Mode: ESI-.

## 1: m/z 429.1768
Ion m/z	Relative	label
59.0138	999	C2H3O2-
71.0138	495	C3H3O2-
85.0296	85	C4H5O2-
89.0245	551	C3H5O3-
101.0245	236	C4H5O3-
113.0246	174	C5H5O3-
119.0351	251	C4H7O4-
161.1337	194
205.1234	428	C13H17O2-
249.1134	428	C14H17O4-
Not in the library, but it fragments like 12:4+3O fatty acyl hexoside (O=C(O)CC1CCC(=O)C1CC=CCCOC1OC(CO)C(O)C(O)C1O) offset by +42.0106 = +C2H2O. Formula C20H30O10, [M-H]-. Likely change: an acetyl group added. The scaffold is a hypothesis. CE 27.5.

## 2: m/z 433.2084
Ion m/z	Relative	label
59.0138	999	C2H3O2-
71.0138	70	C3H3O2-
85.0294	25
101.0244	33
113.0247	26
135.0454	34
139.1130	59	C9H15O-
179.0350	37
201.1134	158	C10H17O4-
389.1814	42	C18H29O9-
The ion is C20H33O10-. Confidence 1.00. CE 27.5.

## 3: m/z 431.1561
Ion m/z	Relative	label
59.0139	999	C2H3O2-
70.0428	30
71.0138	29
The ion is C19H27O11-. Confidence 1.00. CE 27.5.

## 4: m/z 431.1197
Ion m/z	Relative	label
59.0138	70	C2H3O2-
69.0731	38
71.0139	230	C3H3O2-
115.0039	161	C4H3O4-
137.0973	63	C9H13O-
155.1080	937	C9H15O2-
156.1109	42
199.0978	999	C10H15O4-
200.1010	53
315.1088	100	C14H19O8-
Formula C18H24O12 ([M-H]-), rings plus double bonds: 7. No structure assigned. CE 27.5.

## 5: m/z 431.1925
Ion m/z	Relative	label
59.0138	681	C2H3O2-
71.0139	273	C3H3O2-
89.0245	230	C3H5O3-
99.0453	268	C5H7O2-
101.0245	138	C4H5O3-
113.0245	92	C5H5O3-
119.0349	99	C4H7O4-
207.1392	316	C13H19O2-
251.1290	999	C14H19O4-
431.1918	416	precursor
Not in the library, but it fragments like 12:4+3O fatty acyl hexoside (O=C(O)CC1CCC(=O)C1CC=CCCOC1OC(CO)C(O)C(O)C1O) offset by +44.0262 = +C2H4O. Formula C20H32O10, [M-H]-. The formula is firmer than the structure. CE 27.5.

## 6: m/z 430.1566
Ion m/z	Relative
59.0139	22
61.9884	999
Precursor ion composition C15H28NO13-; no structure assigned. CE 27.5.

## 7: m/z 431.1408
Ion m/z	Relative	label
59.0138	91	C2H3O2-
71.0139	57	C3H3O2-
89.0245	999	C3H5O3-
90.0277	20
101.0245	38	C4H5O3-
113.0245	21	C5H5O3-
119.0351	24	C4H7O4-
179.0568	44	C6H11O6-
341.1090	154	C12H21O11-
342.1122	21
Level 3: related to the [M+CH3COO]- ion of Trehalose, OCC1OC(OC2OC(CO)C(O)C(O)C2O)C(O)C(O)C1O, with +CH2O (+30.0106 Da). Formula C13H24O12, [M+CH3COO]-. The link is tentative. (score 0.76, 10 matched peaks). CE 27.5.

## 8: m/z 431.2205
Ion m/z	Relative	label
78.9591	583	O3P-
96.9697	60	H2O4P-
152.9960	999	C3H6O5P-
171.0065	35
263.2017	28
431.2207	58	precursor
[M-H]- of LPA 18:3, C21H37O7P. Confidence 0.97. CE 27.5.

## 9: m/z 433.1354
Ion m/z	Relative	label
59.0139	98	C2H3O2-
71.0139	125	C3H3O2-
97.0659	32
115.0038	121	C4H3O4-
123.0817	28
139.1130	374	C9H15O-
154.0513	53
201.1134	999	C10H17O4-
202.1168	46
317.1245	72	C14H21O8-
Tentative composition C18H25O12-. Confidence 0.81. CE 27.5.

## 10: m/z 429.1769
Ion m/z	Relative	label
59.0138	999	C2H3O2-
71.0139	430	C3H3O2-
85.0296	87	C4H5O2-
89.0245	540	C3H5O3-
101.0245	239	C4H5O3-
113.0246	178	C5H5O3-
119.0351	251	C4H7O4-
161.1337	194
205.1234	449	C13H17O2-
249.1133	435	C14H17O4-
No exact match. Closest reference: 12:4+3O fatty acyl hexoside, O=C(O)CC1CCC(=O)C1CC=CCCOC1OC(CO)C(O)C(O)C1O ([M-H]- 387.1661), shifted by +42.0106 (+C2H2O). Likely C20H30O10, observed as [M-H]-. Likely change: an acetyl group added. Treat the relationship as a lead only. CE 27.5.

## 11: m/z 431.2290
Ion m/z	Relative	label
59.0138	999	C2H3O2-
71.0138	59	C3H3O2-
73.0296	26
85.0295	20
89.0248	21
101.0245	34
113.0245	25
161.0456	28
The ion is C21H35O9-. Confidence 1.00. CE 27.5.

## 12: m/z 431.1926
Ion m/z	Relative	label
59.0139	999	C2H3O2-
71.0138	341	C3H3O2-
85.0295	223	C4H5O2-
89.0245	321	C3H5O3-
99.0452	135	C5H7O2-
101.0245	238	C4H5O3-
119.0353	134	C4H7O4-
207.1394	224	C13H19O2-
251.1289	928	C14H19O4-
431.1894	246	precursor
Level 3: related to the [M-H]- ion of 12:4+3O fatty acyl hexoside, O=C(O)CC1CCC(=O)C1CC=CCCOC1OC(CO)C(O)C(O)C1O, with +C2H4O (+44.0262 Da). Ion C20H31O10-, neutral C20H32O10. The scaffold is a hypothesis. CE 27.5.

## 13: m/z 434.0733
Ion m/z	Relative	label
61.9883	999
109.0297	115	C6H5O2-
145.0297	172	C9H5O2-
146.0376	183	C9H6O2-•
173.0245	114
190.0272	107	C10H6O4-•
205.0508	696	C11H9O4-
217.0509	93	C12H9O4-
327.0874	229	C18H15O6-
371.0774	330
The ion is best explained as C19H16NO11-. CE 27.5.

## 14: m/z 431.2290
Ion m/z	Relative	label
59.0138	999	C2H3O2-
71.0138	59	C3H3O2-
73.0296	26
85.0295	20
89.0248	21
101.0245	34
113.0245	25
161.0456	28
The ion is C21H35O9-. Confidence 1.00. CE 27.5.

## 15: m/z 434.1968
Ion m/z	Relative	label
59.0138	478
74.0248	326	C2H4NO2-
99.0565	259	C4H7N2O-
128.0356	683	C5H6NO3-
143.0464	999	C5H7N2O3-
179.0466	268	C8H7N2O3-
210.0883	241	C9H12N3O3-
254.0785	556	C10H12N3O5-
272.0892	521	C10H14N3O6-
434.1967	670	precursor
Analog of S-hexyl-glutathione (CCCCCCSCC(NC(=O)CCC(N)C(=O)O)C(=O)NCC(=O)O); mass difference +44.0262, +C2H4O. That gives C18H33N3O7S ([M-H]-). The formula is firmer than the structure. CE 27.5.

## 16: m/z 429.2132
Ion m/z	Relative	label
59.0139	999	C2H3O2-
71.0139	38
73.0296	43	C3H5O2-
101.0245	37
189.1290	31
207.1388	26
C21H33O9-; most likely C21H34O9 as [M-H]-. No structure assigned. Confidence 0.72. CE 27.5.

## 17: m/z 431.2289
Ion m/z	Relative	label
59.0138	999	C2H3O2-
71.0139	224	C3H3O2-
73.0295	323	C3H5O2-
83.0139	64	C4H3O2-
85.0296	68	C4H5O2-
89.0245	115	C3H5O3-
101.0245	242	C4H5O3-
113.0246	124	C5H5O3-
153.0922	88
209.1549	86	C13H21O2-
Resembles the [M+CH3COO]- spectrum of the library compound (CC(O)C=CC1C(C)C(OC2OC(CO)C(O)C(O)C2O)C(O)CC1(C)C, m/z 449.2392); the precursor differs by -H2O. That gives C21H35O9-. The scaffold is a hypothesis. CE 27.5.

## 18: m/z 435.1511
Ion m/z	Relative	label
59.0139	999	C2H3O2-
71.0138	170	C3H3O2-
89.0245	272	C3H5O3-
101.0245	109	C4H5O3-
113.0247	79	C5H5O3-
119.0352	101	C4H7O4-
151.0768	91
179.0563	106	C6H11O6-
195.0664	248	C10H11O4-
375.1297	215	C16H23O10-
Level 3: related to the [M-H]- ion of 8-O-acetylharpagide, CC(=O)OC1(C)CC(O)C2(O)C=COC(OC3OC(CO)C(O)C(O)C3O)C12, with +CH2O (+30.0106 Da). Formula C18H28O12, [M-H]-. The formula is firmer than the structure. CE 27.5.

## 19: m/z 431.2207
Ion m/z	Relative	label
78.9591	517	O3P-
96.9697	71	H2O4P-
152.9960	999	C3H6O5P-
171.0066	41	C3H8O6P-
431.2205	43	precursor
[M-H]- of LPA 18:3, C21H37O7P. Confidence 0.97. CE 27.5.

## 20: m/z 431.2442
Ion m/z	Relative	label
117.0348	172	C8H5O-
119.0504	272	C8H7O-
145.0297	999	C9H5O2-
146.0332	41
152.9960	25
163.0402	196	C9H7O3-
267.1968	24
285.2074	76	C16H29O4-
431.2441	252	precursor
C25H35O6-; most likely C25H36O6 as [M-H]-. No structure assigned. Confidence 0.98. CE 27.5.

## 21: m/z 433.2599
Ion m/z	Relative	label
117.0348	162	C8H5O-
119.0503	268	C8H7O-
145.0296	999	C9H5O2-
146.0329	52
163.0402	176	C9H7O3-
287.2234	89	C16H31O4-
433.2596	315	precursor
C25H37O6-; most likely C25H38O6 as [M-H]-. No structure assigned. Confidence 0.99. CE 27.5.
Ranked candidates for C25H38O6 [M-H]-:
  O=C(O)CCCCCCCC(O)CCCCCCCOC(=O)C=Cc1ccc(O)cc1 (in silico): 4%
  O=C(O)CCCCCCCCC(O)CCCCCCOC(=O)C=Cc1ccc(O)cc1 (in silico): 4%
  O=C(O)CCCCCCCCC(CCCCCCO)OC(=O)C=Cc1ccc(O)cc1 (in silico): 3%
  not listed: 89%

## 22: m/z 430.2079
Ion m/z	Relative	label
59.0138	999	C2H3O2-
60.0172	62
71.0139	60	C3H3O2-
85.0295	104	C4H5O2-
89.0246	39
101.0246	47	C4H5O3-
113.0247	33
135.0454	59	C8H7O2-
161.0242	33
179.0347	46	C9H7O4-
The ion is C20H32NO9-. Confidence 0.96. CE 27.5.

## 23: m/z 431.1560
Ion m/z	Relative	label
59.0139	55	C2H3O2-
71.0138	41	C3H3O2-
89.0245	49	C3H5O3-
122.0375	100	C7H6O2-•
137.0610	999	C8H9O2-
138.0644	41
351.1647	22
C19H27O11-; most likely C19H28O11 as [M-H]-. No structure assigned. Likely class: Organooxygen compounds. Confidence 0.99. CE 27.5.
Ranked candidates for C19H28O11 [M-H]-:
  CCc1ccc(OC2OC(COC3OCC(O)C(O)C3O)C(O)C(O)C2O)c(O)c1 (in silico): 11%
  CCc1ccc(O)cc1OC1OC(COC2OCC(O)C(O)C2O)C(O)C(O)C1O (in silico): 3%
  not listed: 86%

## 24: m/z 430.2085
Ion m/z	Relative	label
59.0138	999	C2H3O2-
71.0138	464	C3H3O2-
85.0295	90	C4H5O2-
89.0245	536	C3H5O3-
101.0245	291	C4H5O3-
113.0246	174	C5H5O3-
119.0351	204	C4H7O4-
155.1078	155
206.1550	141	C13H20NO-
250.1449	267	C14H20NO3-
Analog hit: a known compound | CC(CCC1C(C(=O)O)=CC(=O)CC1(C)C)OC1OC(CO)C(O)C(O)C1O | [M-H]- | delta +29.0265 | +CH3N. Formula C20H33NO9, [M-H]-. Treat the relationship as a lead only. CE 27.5.

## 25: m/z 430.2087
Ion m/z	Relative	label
59.0139	999	C2H3O2-
71.0139	481	C3H3O2-
85.0295	123	C4H5O2-
89.0245	512	C3H5O3-
101.0246	276	C4H5O3-
113.0246	186	C5H5O3-
119.0351	234	C4H7O4-
155.1082	131
206.1551	111	C13H20NO-
250.1446	255	C14H20NO3-
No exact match. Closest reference: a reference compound, CC(CCC1C(C(=O)O)=CC(=O)CC1(C)C)OC1OC(CO)C(O)C(O)C1O ([M-H]- 401.1817), shifted by +29.0265 (+CH3N). Likely C20H33NO9, observed as [M-H]-. The formula is firmer than the structure. CE 27.5.

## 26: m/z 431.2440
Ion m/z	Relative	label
117.0348	168	C8H5O-
119.0504	256	C8H7O-
145.0297	999	C9H5O2-
146.0333	39
163.0403	203	C9H7O3-
267.1959	20
285.2074	78	C16H29O4-
431.2441	259	precursor
C25H35O6-; most likely C25H36O6 as [M-H]-. No structure assigned. Confidence 0.98. CE 27.5.

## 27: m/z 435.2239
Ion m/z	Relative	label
59.0139	348	C2H3O2-
71.0138	23
87.0452	999	C4H7O2-
103.0402	107	C4H7O3-
213.1497	152	C12H21O3-
305.1609	20
The ion is C20H35O10-. Confidence 1.00. CE 27.5.

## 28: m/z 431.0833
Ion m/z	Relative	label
60.9931	153	CHO3-
88.9881	999	C2HO4-
133.0298	34
161.0246	241	C9H5O3-
179.0348	38
341.0895	119	C15H17O9-
Level 4: C17H20O13 | [M-H]-. CE 27.5.

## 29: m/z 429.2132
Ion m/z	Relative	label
59.0138	999	C2H3O2-
73.0294	27
The ion is C21H33O9-. Confidence 1.00. CE 27.5.

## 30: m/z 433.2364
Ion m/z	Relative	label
78.9591	618	O3P-
96.9697	53	H2O4P-
110.9854	24
150.9809	23
152.9961	999	C3H6O5P-
167.0118	26
171.0068	39
265.2175	233	C17H29O2-
266.2206	22
433.2364	121	precursor
C21H38O7P-; most likely C21H39O7P as [M-H]-. No structure assigned. Confidence 0.98. CE 27.5.

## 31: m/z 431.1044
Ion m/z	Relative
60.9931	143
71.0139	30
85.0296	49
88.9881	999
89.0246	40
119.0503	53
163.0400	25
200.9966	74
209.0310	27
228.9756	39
Unassigned. CE 27.5.

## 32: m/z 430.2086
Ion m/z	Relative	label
59.0138	999	C2H3O2-
71.0138	291	C3H3O2-
85.0295	325	C4H5O2-
89.0245	280	C3H5O3-
101.0246	198	C4H5O3-
113.0246	184	C5H5O3-
135.0455	162	C8H7O2-
136.0404	178	C7H6NO2-
161.0246	164	C9H5O3-
179.0353	220	C9H7O4-
Tentative composition C20H32NO9-. Confidence 0.82. CE 27.5.

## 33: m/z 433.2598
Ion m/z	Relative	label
117.0348	163	C8H5O-
119.0504	263	C8H7O-
145.0297	999	C9H5O2-
146.0331	47
163.0403	184	C9H7O3-
287.2227	83	C16H31O4-
433.2596	338	precursor
C25H37O6-; most likely C25H38O6 as [M-H]-. No structure assigned. Confidence 0.99. CE 27.5.
Ranked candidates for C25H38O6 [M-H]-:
  O=C(O)CCCCCCCC(O)CCCCCCCOC(=O)C=Cc1ccc(O)cc1 (in silico): 4%
  O=C(O)CCCCCCCCC(O)CCCCCCOC(=O)C=Cc1ccc(O)cc1 (in silico): 4%
  O=C(O)CCCCCCCCC(CCCCCCO)OC(=O)C=Cc1ccc(O)cc1 (in silico): 3%
  not listed: 89%

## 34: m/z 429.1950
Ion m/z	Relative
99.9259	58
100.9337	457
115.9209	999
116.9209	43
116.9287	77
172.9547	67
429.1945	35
Not annotated. CE 27.5.

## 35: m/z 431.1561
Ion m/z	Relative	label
59.0139	999	C2H3O2-
71.0138	642	C3H3O2-
89.0245	732	C3H5O3-
101.0245	375	C4H5O3-
113.0247	187	C5H5O3-
119.0502	273	C8H7O-
131.0348	157	C5H7O4-
149.0457	233	C5H9O5-
299.1138	347	C14H19O7-
431.1563	715	precursor
Putatively osmanthuside H (C19H28O11, [M-H]-): OCC1(O)COC(OCC2OC(OCCc3ccc(O)cc3)C(O)C(O)C2O)C1O A positional isomer or stereoisomer could give the same spectrum. CE 27.5.

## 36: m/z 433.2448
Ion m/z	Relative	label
59.0138	999	C2H3O2-
71.0139	519	C3H3O2-
85.0296	161	C4H5O2-
89.0246	291	C3H5O3-
101.0245	292	C4H5O3-
113.0246	166	C5H5O3-
161.0457	154	C6H9O5-
201.1134	177	C10H17O4-
317.1612	134	C15H25O7-
433.2451	195	precursor
The ion is C21H37O9-. Confidence 1.00. CE 27.5.

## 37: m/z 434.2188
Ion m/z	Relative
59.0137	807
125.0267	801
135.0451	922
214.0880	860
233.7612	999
Not annotated. CE 27.5.

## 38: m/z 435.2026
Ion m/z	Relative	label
59.0138	999	C2H3O2-
109.0296	103	C6H5O2-
141.0561	102	C7H9O3-
271.0977	94	C16H15O4-
287.1290	66	C17H19O4-
299.1653	81	C19H23O3-
343.1546	94	C20H23O5-
346.1413	66
363.1452	374	C19H23O7-
375.1815	439	C21H27O6-
The ion is C23H31O8-. Confidence 1.00. CE 27.5.

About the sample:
Study organism: Leonurus japonicus
Instrument: Q Exactive
Study: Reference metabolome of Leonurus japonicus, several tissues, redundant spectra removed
